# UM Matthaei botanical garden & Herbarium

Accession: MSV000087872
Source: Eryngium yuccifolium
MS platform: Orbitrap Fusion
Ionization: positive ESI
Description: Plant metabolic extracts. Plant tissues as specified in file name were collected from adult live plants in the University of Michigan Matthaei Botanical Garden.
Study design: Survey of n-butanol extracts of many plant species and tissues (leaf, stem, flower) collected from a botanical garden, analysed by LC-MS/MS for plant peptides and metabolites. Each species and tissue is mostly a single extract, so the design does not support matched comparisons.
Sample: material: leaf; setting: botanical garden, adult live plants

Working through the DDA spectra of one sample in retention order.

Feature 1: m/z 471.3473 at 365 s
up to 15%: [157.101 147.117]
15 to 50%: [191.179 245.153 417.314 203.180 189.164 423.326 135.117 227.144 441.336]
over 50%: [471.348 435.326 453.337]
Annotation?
The ion is C30H47O4+. Class: Prenol lipids.
Fragment ions: 135.117: C10H15+ | 147.117: C11H15+ | 157.101: C12H13+ | 189.164: C14H21+ | 191.179: C14H23+ | 203.180: C15H23+ | 227.144: C16H19O+ | 423.326: C29H43O2+ (loss of CH4O2) | 435.326: C30H43O2+ (loss of 2 H2O) | 441.336: C29H45O3+ (loss of CH2O) | 453.337: C30H45O3+ (loss of H2O) | 471.348: C30H47O4+ precursor

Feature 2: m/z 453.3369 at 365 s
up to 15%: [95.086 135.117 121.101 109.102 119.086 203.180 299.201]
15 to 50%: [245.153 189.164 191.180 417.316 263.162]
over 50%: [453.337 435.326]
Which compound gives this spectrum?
The ion is C30H45O3+. Possibly formed in the source.
Fragment ions: 95.086: C7H11+ | 109.102: C8H13+ | 119.086: C9H11+ | 121.101: C9H13+ | 135.117: C10H15+ | 189.164: C14H21+ | 191.180: C14H23+ | 203.180: C15H23+ | 299.201: C20H27O2+ (loss of C10H18O) | 417.316: C30H41O+ (loss of 2 H2O) | 435.326: C30H43O2+ (loss of H2O) | 453.337: C30H45O3+ precursor

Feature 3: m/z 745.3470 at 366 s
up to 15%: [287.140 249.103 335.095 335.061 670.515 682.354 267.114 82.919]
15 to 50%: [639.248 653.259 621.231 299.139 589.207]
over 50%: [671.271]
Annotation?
Unknown.

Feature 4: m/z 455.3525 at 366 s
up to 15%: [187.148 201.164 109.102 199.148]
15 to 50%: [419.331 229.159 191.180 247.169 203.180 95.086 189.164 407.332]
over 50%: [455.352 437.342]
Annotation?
The ion is C30H47O3+. Class: Prenol lipids.
Fragment ions: 95.086: C7H11+ | 109.102: C8H13+ | 187.148: C14H19+ | 189.164: C14H21+ | 191.180: C14H23+ | 199.148: C15H19+ | 201.164: C15H21+ | 203.180: C15H23+ | 229.159: C16H21O+ | 247.169: C16H23O2+ | 407.332: C29H43O+ (loss of CH4O2) | 419.331: C30H43O+ (loss of 2 H2O) | 437.342: C30H45O2+ (loss of H2O) | 455.352: C30H47O3+ precursor

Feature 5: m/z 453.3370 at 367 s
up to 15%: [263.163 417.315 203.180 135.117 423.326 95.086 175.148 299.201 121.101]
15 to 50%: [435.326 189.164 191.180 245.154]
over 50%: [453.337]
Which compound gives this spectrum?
The ion is C30H45O3+. Possibly formed in the source.
Fragment ions: 95.086: C7H11+ | 121.101: C9H13+ | 135.117: C10H15+ | 175.148: C13H19+ | 189.164: C14H21+ | 191.180: C14H23+ | 203.180: C15H23+ | 245.154: C16H21O2+ | 299.201: C20H27O2+ (loss of C10H18O) | 423.326: C29H43O2+ (loss of CH2O) | 435.326: C30H43O2+ (loss of H2O) | 453.337: C30H45O3+ precursor

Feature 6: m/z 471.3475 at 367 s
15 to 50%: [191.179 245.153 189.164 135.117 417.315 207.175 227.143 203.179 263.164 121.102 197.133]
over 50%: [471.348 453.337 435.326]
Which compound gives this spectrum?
The ion is C30H47O4+. Possibly formed in the source.
Fragment ions: 121.102: C9H13+ | 135.117: C10H15+ | 189.164: C14H21+ | 191.179: C14H23+ | 197.133: C15H17+ | 203.179: C15H23+ | 207.175: C14H23O+ | 227.143: C16H19O+ | 435.326: C30H43O2+ (loss of 2 H2O) | 453.337: C30H45O3+ (loss of H2O) | 471.348: C30H47O4+ precursor

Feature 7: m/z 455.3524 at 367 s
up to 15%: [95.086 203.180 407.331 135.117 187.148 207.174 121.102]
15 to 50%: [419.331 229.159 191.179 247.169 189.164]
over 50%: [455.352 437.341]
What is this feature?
The ion is C30H47O3+.
Fragment ions: 95.086: C7H11+ | 121.102: C9H13+ | 135.117: C10H15+ | 187.148: C14H19+ | 189.164: C14H21+ | 191.179: C14H23+ | 203.180: C15H23+ | 207.174: C14H23O+ | 229.159: C16H21O+ | 247.169: C16H23O2+ | 407.331: C29H43O+ (loss of CH4O2) | 419.331: C30H43O+ (loss of 2 H2O) | 437.341: C30H45O2+ (loss of H2O) | 455.352: C30H47O3+ precursor

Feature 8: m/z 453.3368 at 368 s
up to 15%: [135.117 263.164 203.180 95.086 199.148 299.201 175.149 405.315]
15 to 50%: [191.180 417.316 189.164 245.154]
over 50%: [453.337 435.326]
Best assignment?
The ion is C30H45O3+. Possibly formed in the source.
Fragment ions: 95.086: C7H11+ | 135.117: C10H15+ | 175.149: C13H19+ | 189.164: C14H21+ | 191.180: C14H23+ | 199.148: C15H19+ | 203.180: C15H23+ | 245.154: C16H21O2+ | 299.201: C20H27O2+ (loss of C10H18O) | 417.316: C30H41O+ (loss of 2 H2O) | 435.326: C30H43O2+ (loss of H2O) | 453.337: C30H45O3+ precursor

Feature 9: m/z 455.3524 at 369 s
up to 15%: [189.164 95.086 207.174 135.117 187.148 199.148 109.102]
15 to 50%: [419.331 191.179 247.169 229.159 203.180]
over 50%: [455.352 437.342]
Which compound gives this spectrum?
The ion is C30H47O3+.
Fragment ions: 95.086: C7H11+ | 109.102: C8H13+ | 135.117: C10H15+ | 187.148: C14H19+ | 189.164: C14H21+ | 191.179: C14H23+ | 199.148: C15H19+ | 203.180: C15H23+ | 207.174: C14H23O+ | 229.159: C16H21O+ | 247.169: C16H23O2+ | 419.331: C30H43O+ (loss of 2 H2O) | 437.342: C30H45O2+ (loss of H2O) | 455.352: C30H47O3+ precursor

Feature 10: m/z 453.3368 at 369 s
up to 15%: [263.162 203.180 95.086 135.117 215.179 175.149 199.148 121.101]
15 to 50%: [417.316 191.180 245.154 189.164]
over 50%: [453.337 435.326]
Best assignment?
The ion is C30H45O3+.
Fragment ions: 95.086: C7H11+ | 121.101: C9H13+ | 135.117: C10H15+ | 175.149: C13H19+ | 189.164: C14H21+ | 191.180: C14H23+ | 199.148: C15H19+ | 203.180: C15H23+ | 215.179: C16H23+ | 245.154: C16H21O2+ | 417.316: C30H41O+ (loss of 2 H2O) | 435.326: C30H43O2+ (loss of H2O) | 453.337: C30H45O3+ precursor

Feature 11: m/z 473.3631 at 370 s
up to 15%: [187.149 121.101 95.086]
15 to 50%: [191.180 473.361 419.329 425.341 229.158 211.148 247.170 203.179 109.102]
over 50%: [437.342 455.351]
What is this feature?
The ion is C30H49O4+.
Fragment ions: 95.086: C7H11+ | 109.102: C8H13+ | 121.101: C9H13+ | 187.149: C14H19+ | 191.180: C14H23+ | 203.179: C15H23+ | 211.148: C16H19+ | 229.158: C16H21O+ | 247.170: C16H23O2+ | 425.341: C29H45O2+ (loss of CH4O2) | 437.342: C30H45O2+ (loss of 2 H2O) | 473.361: C30H49O4+ precursor

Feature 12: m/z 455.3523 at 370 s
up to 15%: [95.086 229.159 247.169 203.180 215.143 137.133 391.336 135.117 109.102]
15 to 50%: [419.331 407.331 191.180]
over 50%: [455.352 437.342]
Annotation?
The ion is C30H47O3+. Possibly formed in the source.
Fragment ions: 95.086: C7H11+ | 109.102: C8H13+ | 135.117: C10H15+ | 137.133: C10H17+ | 191.180: C14H23+ | 203.180: C15H23+ | 215.143: C15H19O+ | 229.159: C16H21O+ | 247.169: C16H23O2+ | 391.336: C29H43+ (loss of CH2O2 + H2O) | 407.331: C29H43O+ (loss of CH4O2) | 419.331: C30H43O+ (loss of 2 H2O) | 437.342: C30H45O2+ (loss of H2O) | 455.352: C30H47O3+ precursor
